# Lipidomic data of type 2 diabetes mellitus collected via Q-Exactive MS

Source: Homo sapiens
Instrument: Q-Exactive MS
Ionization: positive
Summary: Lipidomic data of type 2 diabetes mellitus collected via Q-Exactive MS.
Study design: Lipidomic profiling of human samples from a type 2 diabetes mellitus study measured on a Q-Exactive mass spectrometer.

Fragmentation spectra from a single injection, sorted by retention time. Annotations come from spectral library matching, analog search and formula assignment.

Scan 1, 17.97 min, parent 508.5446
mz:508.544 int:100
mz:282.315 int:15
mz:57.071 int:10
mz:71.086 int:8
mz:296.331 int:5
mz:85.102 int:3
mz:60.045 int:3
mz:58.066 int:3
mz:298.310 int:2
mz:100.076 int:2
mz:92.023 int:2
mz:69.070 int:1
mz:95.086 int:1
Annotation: The ion is C34H70NO+.
Assigned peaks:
- 57.071 C4H9+
- 58.066 C3H8N+
- 60.045 C2H6NO+
- 69.070 C5H9+
- 71.086 C5H11+
- 85.102 C6H13+
- 95.086 C7H11+
- 100.076 C5H10NO+
- 282.315 C19H40N+
- 296.331 C20H42N+
- 298.310 C19H40NO+
- 508.544 precursor

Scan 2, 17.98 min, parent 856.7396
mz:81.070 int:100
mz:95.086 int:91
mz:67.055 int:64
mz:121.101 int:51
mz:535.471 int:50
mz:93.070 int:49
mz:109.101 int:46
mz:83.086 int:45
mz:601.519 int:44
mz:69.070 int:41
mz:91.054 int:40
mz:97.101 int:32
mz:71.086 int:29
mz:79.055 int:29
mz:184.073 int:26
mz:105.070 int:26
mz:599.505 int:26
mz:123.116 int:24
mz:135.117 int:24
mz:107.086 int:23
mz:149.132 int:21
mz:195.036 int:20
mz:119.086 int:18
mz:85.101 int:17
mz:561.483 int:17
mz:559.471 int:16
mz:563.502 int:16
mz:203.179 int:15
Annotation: Level 3: TG 51:5 | C54H94O6 | [M+NH4]+.
Assigned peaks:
- 67.055 C5H7+
- 69.070 C5H9+
- 71.086 C5H11+
- 79.055 C6H7+
- 81.070 C6H9+
- 83.086 C6H11+
- 85.101 C6H13+
- 91.054 C7H7+
- 93.070 C7H9+
- 95.086 C7H11+
- 97.101 C7H13+
- 105.070 C8H9+
- 107.086 C8H11+
- 109.101 C8H13+
- 119.086 C9H11+
- 121.101 C9H13+
- 123.116 C9H15+
- 135.117 C10H15+
- 149.132 C11H17+
- 535.471 C34H63O4+
- 599.505 C39H67O4+
- 601.519 C39H69O4+

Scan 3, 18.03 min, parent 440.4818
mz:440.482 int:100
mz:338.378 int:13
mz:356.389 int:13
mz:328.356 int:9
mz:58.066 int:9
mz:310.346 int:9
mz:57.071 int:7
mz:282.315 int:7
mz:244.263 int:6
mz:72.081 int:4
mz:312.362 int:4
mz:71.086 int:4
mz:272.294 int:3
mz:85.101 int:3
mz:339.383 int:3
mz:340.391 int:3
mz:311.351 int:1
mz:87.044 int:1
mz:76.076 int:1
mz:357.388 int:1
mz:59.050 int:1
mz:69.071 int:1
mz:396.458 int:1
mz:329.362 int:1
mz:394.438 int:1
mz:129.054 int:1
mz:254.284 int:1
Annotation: The ion is C29H62NO+.
Assigned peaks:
- 57.071 C4H9+
- 58.066 C3H8N+
- 59.050 C3H7O+
- 69.071 C5H9+
- 71.086 C5H11+
- 72.081 C4H10N+
- 76.076 C3H10NO+
- 85.101 C6H13+
- 244.263 C15H34NO+
- 254.284 C17H36N+
- 282.315 C19H40N+
- 310.346 C21H44N+
- 312.362 C21H46N+
- 338.378 C23H48N+
- 356.389 C23H50NO+ (C6H12 lost)
- 396.458 C27H58N+ (C2H4O lost)
- 440.482 precursor

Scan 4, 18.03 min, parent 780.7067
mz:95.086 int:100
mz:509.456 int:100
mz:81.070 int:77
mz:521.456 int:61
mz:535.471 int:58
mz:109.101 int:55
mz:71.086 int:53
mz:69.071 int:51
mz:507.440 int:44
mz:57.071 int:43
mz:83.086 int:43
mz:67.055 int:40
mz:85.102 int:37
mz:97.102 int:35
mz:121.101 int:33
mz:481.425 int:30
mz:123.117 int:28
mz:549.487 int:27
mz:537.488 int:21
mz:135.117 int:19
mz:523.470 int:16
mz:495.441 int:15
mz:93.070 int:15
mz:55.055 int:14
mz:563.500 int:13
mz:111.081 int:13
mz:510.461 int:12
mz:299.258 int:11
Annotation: Lipid: TG 45:1 (C48H90O6, [M+NH4]+).
Assigned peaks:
- 55.055 C4H7+
- 57.071 C4H9+
- 67.055 C5H7+
- 69.071 C5H9+
- 71.086 C5H11+
- 81.070 C6H9+
- 83.086 C6H11+
- 85.102 C6H13+
- 93.070 C7H9+
- 95.086 C7H11+
- 97.102 C7H13+
- 109.101 C8H13+
- 111.081 C7H11O+
- 121.101 C9H13+
- 123.117 C9H15+
- 135.117 C10H15+
- 299.258 C18H35O3+
- 481.425 C30H57O4+
- 495.441 C31H59O4+
- 509.456 C32H61O4+
- 521.456 C33H61O4+
- 535.471 C34H63O4+
- 537.488 C34H65O4+
- 549.487 C35H65O4+

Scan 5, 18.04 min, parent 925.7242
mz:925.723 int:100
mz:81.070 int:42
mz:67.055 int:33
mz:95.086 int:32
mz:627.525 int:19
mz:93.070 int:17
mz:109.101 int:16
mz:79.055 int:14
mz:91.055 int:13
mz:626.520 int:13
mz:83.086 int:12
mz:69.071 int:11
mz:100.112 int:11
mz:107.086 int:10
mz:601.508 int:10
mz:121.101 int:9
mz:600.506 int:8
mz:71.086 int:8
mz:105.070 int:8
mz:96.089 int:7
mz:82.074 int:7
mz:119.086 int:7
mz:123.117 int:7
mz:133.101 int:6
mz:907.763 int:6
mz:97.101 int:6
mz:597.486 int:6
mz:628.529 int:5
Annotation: Tentative composition C59H98NaO6+.
Assigned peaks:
- 67.055 C5H7+
- 69.071 C5H9+
- 71.086 C5H11+
- 79.055 C6H7+
- 81.070 C6H9+
- 83.086 C6H11+
- 91.055 C7H7+
- 93.070 C7H9+
- 95.086 C7H11+
- 97.101 C7H13+
- 105.070 C8H9+
- 107.086 C8H11+
- 109.101 C8H13+
- 119.086 C9H11+
- 121.101 C9H13+
- 123.117 C9H15+
- 133.101 C10H13+
- 597.486 C37H66NaO4+
- 925.723 precursor

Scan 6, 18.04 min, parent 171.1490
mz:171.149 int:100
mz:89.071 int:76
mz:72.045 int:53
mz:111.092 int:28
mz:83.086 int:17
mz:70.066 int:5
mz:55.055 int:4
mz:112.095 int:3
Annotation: Ion C9H19N2O+, likely [M+H]+ of C9H18N2O; structure open.
Ranked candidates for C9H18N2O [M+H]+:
- 3-Cyclohexyl-1,1-dimethylurea, CN(C)C(=O)NC1CCCCC1 0.28
- none of these 0.72
Assigned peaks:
- 55.055 C4H7+
- 70.066 C4H8N+
- 72.045 C3H6NO+ (C6H13N lost)
- 83.086 C6H11+ (C3H8N2O lost)
- 89.071 C3H9N2O+ (C6H10 lost)
- 111.092 C6H11N2+ (C3H8O lost)
- 171.149 precursor

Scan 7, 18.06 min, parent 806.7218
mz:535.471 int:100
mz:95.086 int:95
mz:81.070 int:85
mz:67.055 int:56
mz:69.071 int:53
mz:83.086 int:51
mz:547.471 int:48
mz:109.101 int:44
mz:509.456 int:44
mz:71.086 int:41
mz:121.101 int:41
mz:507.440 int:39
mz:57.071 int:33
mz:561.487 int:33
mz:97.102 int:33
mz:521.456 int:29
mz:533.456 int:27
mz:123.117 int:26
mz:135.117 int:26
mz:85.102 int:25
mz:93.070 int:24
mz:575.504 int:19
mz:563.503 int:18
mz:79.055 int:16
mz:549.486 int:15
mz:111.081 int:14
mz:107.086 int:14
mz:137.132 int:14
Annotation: Level 3: TG 47:2 | C50H92O6 | [M+NH4]+.
Assigned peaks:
- 57.071 C4H9+
- 67.055 C5H7+
- 69.071 C5H9+
- 71.086 C5H11+
- 79.055 C6H7+
- 81.070 C6H9+
- 83.086 C6H11+
- 85.102 C6H13+
- 93.070 C7H9+
- 95.086 C7H11+
- 97.102 C7H13+
- 107.086 C8H11+
- 109.101 C8H13+
- 111.081 C7H11O+
- 121.101 C9H13+
- 123.117 C9H15+
- 135.117 C10H15+
- 137.132 C10H17+
- 507.440 C32H59O4+
- 509.456 C32H61O4+
- 521.456 C33H61O4+
- 533.456 C34H61O4+
- 535.471 C34H63O4+
- 547.471 C35H63O4+
- 561.487 C36H65O4+
- 563.503 C36H67O4+
- 575.504 C37H67O4+

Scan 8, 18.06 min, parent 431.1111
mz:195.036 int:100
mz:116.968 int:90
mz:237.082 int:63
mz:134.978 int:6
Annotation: No confident match or formula.

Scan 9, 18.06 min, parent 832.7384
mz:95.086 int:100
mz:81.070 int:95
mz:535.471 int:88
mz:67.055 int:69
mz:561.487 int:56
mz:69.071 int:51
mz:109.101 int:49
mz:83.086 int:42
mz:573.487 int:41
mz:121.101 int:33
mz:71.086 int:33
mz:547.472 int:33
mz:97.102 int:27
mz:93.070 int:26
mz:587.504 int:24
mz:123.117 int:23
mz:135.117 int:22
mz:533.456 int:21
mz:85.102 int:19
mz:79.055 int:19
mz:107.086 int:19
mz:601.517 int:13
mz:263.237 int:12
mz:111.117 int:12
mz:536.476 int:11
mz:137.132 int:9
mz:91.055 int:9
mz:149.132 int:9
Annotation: [M+NH4]+ of TG 49:3, C52H94O6 (rule-based lipid annotation). Only the total of carbons and double bonds is known.
Assigned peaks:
- 67.055 C5H7+
- 69.071 C5H9+
- 71.086 C5H11+
- 79.055 C6H7+
- 81.070 C6H9+
- 83.086 C6H11+
- 85.102 C6H13+
- 91.055 C7H7+
- 93.070 C7H9+
- 95.086 C7H11+
- 97.102 C7H13+
- 107.086 C8H11+
- 109.101 C8H13+
- 111.117 C8H15+
- 121.101 C9H13+
- 123.117 C9H15+
- 135.117 C10H15+
- 137.132 C10H17+
- 149.132 C11H17+
- 263.237 C18H31O+
- 533.456 C34H61O4+
- 535.471 C34H63O4+
- 547.472 C35H63O4+
- 573.487 C37H65O4+
- 587.504 C38H67O4+

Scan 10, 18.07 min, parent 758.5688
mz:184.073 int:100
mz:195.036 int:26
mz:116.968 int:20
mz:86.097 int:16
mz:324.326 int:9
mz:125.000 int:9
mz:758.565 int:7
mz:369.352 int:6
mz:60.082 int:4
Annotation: PC 34:2, C42H80NO8P, [M+H]+; phosphatidylcholine by its class-specific fragments.
Assigned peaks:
- 60.082 C3H10N+
- 86.097 C5H12N+
- 125.000 C2H6O4P+
- 184.073 C5H15NO4P+
- 324.326 C21H42NO+
- 369.352 C27H45+
- 758.565 precursor

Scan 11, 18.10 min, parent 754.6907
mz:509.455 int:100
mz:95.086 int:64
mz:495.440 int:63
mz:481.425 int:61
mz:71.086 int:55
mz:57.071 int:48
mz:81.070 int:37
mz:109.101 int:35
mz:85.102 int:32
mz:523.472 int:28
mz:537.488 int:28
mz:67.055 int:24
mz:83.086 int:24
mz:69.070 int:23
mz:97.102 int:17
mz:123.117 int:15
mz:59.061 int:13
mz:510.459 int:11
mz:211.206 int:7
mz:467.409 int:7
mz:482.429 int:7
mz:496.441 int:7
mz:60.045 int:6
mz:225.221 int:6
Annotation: triacylglycerol; TG 43:0; C46H88O6; [M+NH4]+.
Assigned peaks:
- 57.071 C4H9+
- 60.045 C2H6NO+
- 67.055 C5H7+
- 69.070 C5H9+
- 71.086 C5H11+
- 81.070 C6H9+
- 83.086 C6H11+
- 85.102 C6H13+
- 95.086 C7H11+
- 97.102 C7H13+
- 109.101 C8H13+
- 123.117 C9H15+
- 211.206 C14H27O+
- 225.221 C15H29O+
- 467.409 C29H55O4+
- 481.425 C30H57O4+
- 523.472 C33H63O4+
- 537.488 C34H65O4+

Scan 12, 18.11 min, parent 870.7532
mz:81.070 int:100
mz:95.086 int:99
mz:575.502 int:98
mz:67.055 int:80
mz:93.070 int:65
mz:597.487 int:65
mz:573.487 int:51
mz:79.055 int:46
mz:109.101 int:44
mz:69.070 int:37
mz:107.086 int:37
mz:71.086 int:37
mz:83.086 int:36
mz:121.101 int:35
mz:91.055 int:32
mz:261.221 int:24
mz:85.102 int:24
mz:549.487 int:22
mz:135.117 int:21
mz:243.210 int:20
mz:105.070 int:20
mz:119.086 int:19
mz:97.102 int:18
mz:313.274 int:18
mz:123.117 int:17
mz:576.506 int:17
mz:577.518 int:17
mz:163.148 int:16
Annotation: Level 3: TG 52:5 | C55H96O6 | [M+NH4]+.
Assigned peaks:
- 67.055 C5H7+
- 69.070 C5H9+
- 71.086 C5H11+
- 79.055 C6H7+
- 81.070 C6H9+
- 83.086 C6H11+
- 85.102 C6H13+
- 91.055 C7H7+
- 93.070 C7H9+
- 95.086 C7H11+
- 97.102 C7H13+
- 105.070 C8H9+
- 107.086 C8H11+
- 109.101 C8H13+
- 119.086 C9H11+
- 121.101 C9H13+
- 123.117 C9H15+
- 135.117 C10H15+
- 163.148 C12H19+
- 261.221 C18H29O+
- 313.274 C19H37O3+
- 573.487 C37H65O4+
- 577.518 C37H69O4+
- 597.487 C39H65O4+

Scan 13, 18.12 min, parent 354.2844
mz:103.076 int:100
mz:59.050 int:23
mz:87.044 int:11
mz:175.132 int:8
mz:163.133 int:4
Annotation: Ion C17H40NO6+, likely [M+NH4]+ of C17H36O6; structure open. Likely class: Organooxygen compounds.
Ranked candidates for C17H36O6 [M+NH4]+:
- CCCCOCCOCCOCOCCOCCOCCCC 0.42
- none of these 0.58
Assigned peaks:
- 59.050 C3H7O+
- 87.044 C4H7O2+
- 103.076 C5H11O2+
- 163.133 C8H19O3+

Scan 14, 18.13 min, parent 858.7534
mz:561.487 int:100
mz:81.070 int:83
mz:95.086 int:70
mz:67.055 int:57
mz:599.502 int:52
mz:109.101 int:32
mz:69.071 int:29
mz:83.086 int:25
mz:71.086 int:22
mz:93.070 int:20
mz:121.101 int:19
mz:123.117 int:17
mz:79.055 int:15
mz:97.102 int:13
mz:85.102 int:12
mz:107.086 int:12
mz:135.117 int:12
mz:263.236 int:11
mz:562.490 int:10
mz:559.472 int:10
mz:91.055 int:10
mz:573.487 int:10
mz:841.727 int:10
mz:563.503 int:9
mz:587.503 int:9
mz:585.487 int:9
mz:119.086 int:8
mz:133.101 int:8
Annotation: Lipid: TG 51:4 (C54H96O6, [M+NH4]+).
Assigned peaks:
- 67.055 C5H7+
- 69.071 C5H9+
- 71.086 C5H11+
- 79.055 C6H7+
- 81.070 C6H9+
- 83.086 C6H11+
- 85.102 C6H13+
- 91.055 C7H7+
- 93.070 C7H9+
- 95.086 C7H11+
- 97.102 C7H13+
- 107.086 C8H11+
- 109.101 C8H13+
- 119.086 C9H11+
- 121.101 C9H13+
- 123.117 C9H15+
- 133.101 C10H13+
- 135.117 C10H15+
- 559.472 C36H63O4+
- 561.487 C36H65O4+
- 563.503 C36H67O4+
- 573.487 C37H65O4+
- 587.503 C38H67O4+
- 599.502 C39H67O4+
- 841.727 C54H97O6+ (NH3 lost)

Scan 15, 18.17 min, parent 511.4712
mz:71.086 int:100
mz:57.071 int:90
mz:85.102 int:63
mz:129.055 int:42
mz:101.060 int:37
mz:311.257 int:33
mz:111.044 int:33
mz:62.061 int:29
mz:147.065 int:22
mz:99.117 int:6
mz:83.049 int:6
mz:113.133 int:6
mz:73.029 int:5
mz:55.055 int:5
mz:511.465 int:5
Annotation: The ion is C32H63O4+. Likely class: Fatty Acyls.
Assigned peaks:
- 55.055 C4H7+
- 57.071 C4H9+
- 71.086 C5H11+
- 73.029 C3H5O2+
- 83.049 C5H7O+
- 85.102 C6H13+
- 99.117 C7H15+
- 101.060 C5H9O2+
- 111.044 C6H7O2+
- 113.133 C8H17+
- 129.055 C6H9O3+
- 147.065 C6H11O4+

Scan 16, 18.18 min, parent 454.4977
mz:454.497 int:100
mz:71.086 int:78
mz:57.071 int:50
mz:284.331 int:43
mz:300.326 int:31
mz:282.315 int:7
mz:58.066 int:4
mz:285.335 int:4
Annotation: The ion is C30H64NO+.
Assigned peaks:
- 57.071 C4H9+
- 58.066 C3H8N+
- 71.086 C5H11+
- 282.315 C19H40N+
- 300.326 C19H42NO+
- 454.497 precursor

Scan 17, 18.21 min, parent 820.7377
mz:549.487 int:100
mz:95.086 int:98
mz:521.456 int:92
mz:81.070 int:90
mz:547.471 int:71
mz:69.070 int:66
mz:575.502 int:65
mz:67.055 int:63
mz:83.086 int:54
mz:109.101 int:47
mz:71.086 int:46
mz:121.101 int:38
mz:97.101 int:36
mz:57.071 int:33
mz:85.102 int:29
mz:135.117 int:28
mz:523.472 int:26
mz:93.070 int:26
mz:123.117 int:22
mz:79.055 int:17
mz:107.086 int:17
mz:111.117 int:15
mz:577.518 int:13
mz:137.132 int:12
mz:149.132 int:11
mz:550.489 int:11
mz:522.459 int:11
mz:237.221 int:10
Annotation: Lipid: TG 48:2 (C51H94O6, [M+NH4]+).
Assigned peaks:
- 57.071 C4H9+
- 67.055 C5H7+
- 69.070 C5H9+
- 71.086 C5H11+
- 79.055 C6H7+
- 81.070 C6H9+
- 83.086 C6H11+
- 85.102 C6H13+
- 93.070 C7H9+
- 95.086 C7H11+
- 97.101 C7H13+
- 107.086 C8H11+
- 109.101 C8H13+
- 111.117 C8H15+
- 121.101 C9H13+
- 123.117 C9H15+
- 135.117 C10H15+
- 137.132 C10H17+
- 149.132 C11H17+
- 237.221 C16H29O+
- 521.456 C33H61O4+
- 523.472 C33H63O4+
- 547.471 C35H63O4+
- 577.518 C37H69O4+

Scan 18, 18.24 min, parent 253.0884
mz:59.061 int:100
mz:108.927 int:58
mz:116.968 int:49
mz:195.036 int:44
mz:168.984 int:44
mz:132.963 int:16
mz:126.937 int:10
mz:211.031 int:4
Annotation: No confident match or formula.

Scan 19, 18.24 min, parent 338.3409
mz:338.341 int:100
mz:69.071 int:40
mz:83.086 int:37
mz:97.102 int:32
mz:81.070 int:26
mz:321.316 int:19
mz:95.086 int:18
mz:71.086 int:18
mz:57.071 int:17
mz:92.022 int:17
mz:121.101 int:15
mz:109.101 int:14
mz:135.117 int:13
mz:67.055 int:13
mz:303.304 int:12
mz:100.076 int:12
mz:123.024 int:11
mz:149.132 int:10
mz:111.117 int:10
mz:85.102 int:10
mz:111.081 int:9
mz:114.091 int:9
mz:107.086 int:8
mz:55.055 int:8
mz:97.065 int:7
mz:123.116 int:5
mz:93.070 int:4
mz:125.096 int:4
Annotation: FA 22:1 amide, C22H43NO, [M+H]+ (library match). Double-bond position and branching are not determined. Compound class: fatty acid amide.
Assigned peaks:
- 55.055 C4H7+
- 57.071 C4H9+
- 67.055 C5H7+
- 69.071 C5H9+
- 71.086 C5H11+
- 81.070 C6H9+
- 83.086 C6H11+
- 85.102 C6H13+
- 93.070 C7H9+
- 95.086 C7H11+
- 97.065 C6H9O+
- 97.102 C7H13+
- 100.076 C5H10NO+
- 107.086 C8H11+
- 109.101 C8H13+
- 111.081 C7H11O+
- 111.117 C8H15+
- 114.091 C6H12NO+
- 121.101 C9H13+
- 123.116 C9H15+
- 125.096 C8H13O+
- 135.117 C10H15+
- 149.132 C11H17+
- 321.316 C22H41O+ (NH3 lost)
- 338.341 precursor

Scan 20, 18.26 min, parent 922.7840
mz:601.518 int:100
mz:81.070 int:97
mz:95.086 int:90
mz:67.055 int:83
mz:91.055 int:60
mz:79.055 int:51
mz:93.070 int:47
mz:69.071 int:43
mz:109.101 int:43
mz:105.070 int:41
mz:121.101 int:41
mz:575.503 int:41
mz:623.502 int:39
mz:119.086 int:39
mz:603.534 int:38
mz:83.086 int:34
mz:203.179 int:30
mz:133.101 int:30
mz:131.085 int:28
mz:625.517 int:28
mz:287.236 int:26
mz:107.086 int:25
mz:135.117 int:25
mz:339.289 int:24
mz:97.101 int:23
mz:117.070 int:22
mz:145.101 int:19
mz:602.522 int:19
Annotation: [M+NH4]+ of TG 56:7, C59H100O6 (rule-based lipid annotation).
Assigned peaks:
- 67.055 C5H7+
- 69.071 C5H9+
- 79.055 C6H7+
- 81.070 C6H9+
- 83.086 C6H11+
- 91.055 C7H7+
- 93.070 C7H9+
- 95.086 C7H11+
- 97.101 C7H13+
- 105.070 C8H9+
- 107.086 C8H11+
- 109.101 C8H13+
- 117.070 C9H9+
- 119.086 C9H11+
- 121.101 C9H13+
- 131.085 C10H11+
- 133.101 C10H13+
- 135.117 C10H15+
- 145.101 C11H13+
- 203.179 C15H23+
- 339.289 C21H39O3+
- 575.503 C37H67O4+
- 603.534 C39H71O4+

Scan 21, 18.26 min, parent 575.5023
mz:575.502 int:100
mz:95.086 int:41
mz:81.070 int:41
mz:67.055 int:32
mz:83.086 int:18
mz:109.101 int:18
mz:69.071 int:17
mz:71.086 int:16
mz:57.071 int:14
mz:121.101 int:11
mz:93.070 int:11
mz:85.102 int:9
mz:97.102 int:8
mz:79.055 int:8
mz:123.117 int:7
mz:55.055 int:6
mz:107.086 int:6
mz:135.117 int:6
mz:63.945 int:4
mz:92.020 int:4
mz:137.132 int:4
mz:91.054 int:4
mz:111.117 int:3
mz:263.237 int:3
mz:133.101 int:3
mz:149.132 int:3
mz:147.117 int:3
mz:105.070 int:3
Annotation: The ion is C37H67O4+. Likely class: Glycerolipids.
Assigned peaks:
- 55.055 C4H7+
- 57.071 C4H9+
- 67.055 C5H7+
- 69.071 C5H9+
- 71.086 C5H11+
- 79.055 C6H7+
- 81.070 C6H9+
- 83.086 C6H11+
- 85.102 C6H13+
- 91.054 C7H7+
- 93.070 C7H9+
- 95.086 C7H11+
- 97.102 C7H13+
- 105.070 C8H9+
- 107.086 C8H11+
- 109.101 C8H13+
- 111.117 C8H15+
- 121.101 C9H13+
- 123.117 C9H15+
- 133.101 C10H13+
- 135.117 C10H15+
- 137.132 C10H17+
- 147.117 C11H15+
- 149.132 C11H17+
- 263.237 C18H31O+
- 575.502 precursor

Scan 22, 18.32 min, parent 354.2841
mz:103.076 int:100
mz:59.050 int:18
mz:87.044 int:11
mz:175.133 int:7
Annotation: Ion C17H40NO6+, likely [M+NH4]+ of C17H36O6; structure open. Likely class: Organooxygen compounds.
Ranked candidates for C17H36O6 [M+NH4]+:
- CCCCOCCOCCOCOCCOCCOCCCC 0.42
- none of these 0.58
Assigned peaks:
- 59.050 C3H7O+
- 87.044 C4H7O2+
- 103.076 C5H11O2+
- 175.133 C9H19O3+
